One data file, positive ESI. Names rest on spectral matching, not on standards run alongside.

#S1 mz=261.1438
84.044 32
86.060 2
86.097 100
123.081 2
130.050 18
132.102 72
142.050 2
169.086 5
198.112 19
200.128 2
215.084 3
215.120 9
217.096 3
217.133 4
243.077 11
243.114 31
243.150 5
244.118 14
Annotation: Tentative: gamma-Glutamylleucine (C11H20N2O5, [M+H]+), CC(C)CC(NC(=O)CCC(N)C(=O)O)C(=O)O, or a close isomer. (Carboxylic acids and derivatives). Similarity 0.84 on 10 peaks. Retention 2.8 min.
Fragment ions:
  84.044 = C4H6NO+
  86.060 = C4H8NO+
  86.097 = C5H12N+
  130.050 = C5H8NO3+
  132.102 = C6H14NO2+
  142.050 = C6H8NO3+
  169.086 = C9H13O3+
  198.112 = C10H16NO3+

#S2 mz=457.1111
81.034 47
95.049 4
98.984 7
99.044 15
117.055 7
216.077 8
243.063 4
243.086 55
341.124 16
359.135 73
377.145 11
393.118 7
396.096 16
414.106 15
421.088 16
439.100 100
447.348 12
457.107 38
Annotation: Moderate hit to flavin mononucleotide, Cc1cc2nc3c(=O)[nH]c(=O)nc-3n(CC(O)C(O)C(O)COP(=O)(O)O)c2cc1C; C17H21N4O9P as [M+H]+. The formula is firmer than the structure. Belongs to Flavin nucleotides. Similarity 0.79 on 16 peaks. Retention 3.3 min.
Fragment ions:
  81.034 = C5H5O+
  98.984 = H4O4P+
  99.044 = C5H7O2+
  117.055 = C5H9O3+
  216.077 = C11H10N3O2+
  359.135 = C17H19N4O5+
  377.145 = C17H21N4O6+
  396.096 = C16H19N3O7P+
  414.106 = C16H21N3O8P+
  439.100 = C17H20N4O8P+
  457.107 = precursor

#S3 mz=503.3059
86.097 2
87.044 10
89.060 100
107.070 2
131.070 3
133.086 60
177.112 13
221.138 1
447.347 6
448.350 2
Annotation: Level 2: undecaethylene glycol | C22H46O12 | [M+H]+ | C(COCCO)OCCOCCOCCOCCOCCOCCOCCOCCOCCO. Compound class: Organooxygen compounds. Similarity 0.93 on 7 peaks. Retention 4.4 min.
Fragment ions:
  87.044 = C4H7O2+
  89.060 = C4H9O2+
  107.070 = C4H11O3+
  131.070 = C6H11O3+
  133.086 = C6H13O3+
  177.112 = C8H17O4+
  221.138 = C10H21O5+

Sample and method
Source given for the study: environmental samples
Mass spectrometer: Q Exactive
Preparation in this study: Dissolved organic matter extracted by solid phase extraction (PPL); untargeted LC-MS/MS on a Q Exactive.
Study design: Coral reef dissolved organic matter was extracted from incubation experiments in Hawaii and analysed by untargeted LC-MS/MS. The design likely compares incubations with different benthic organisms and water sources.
Extract: solid phase extraction PPL
Setting: coral reef incubation experiment
Material: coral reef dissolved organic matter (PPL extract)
Project: Coral reef DOM - REACTOME Hawaii 2017
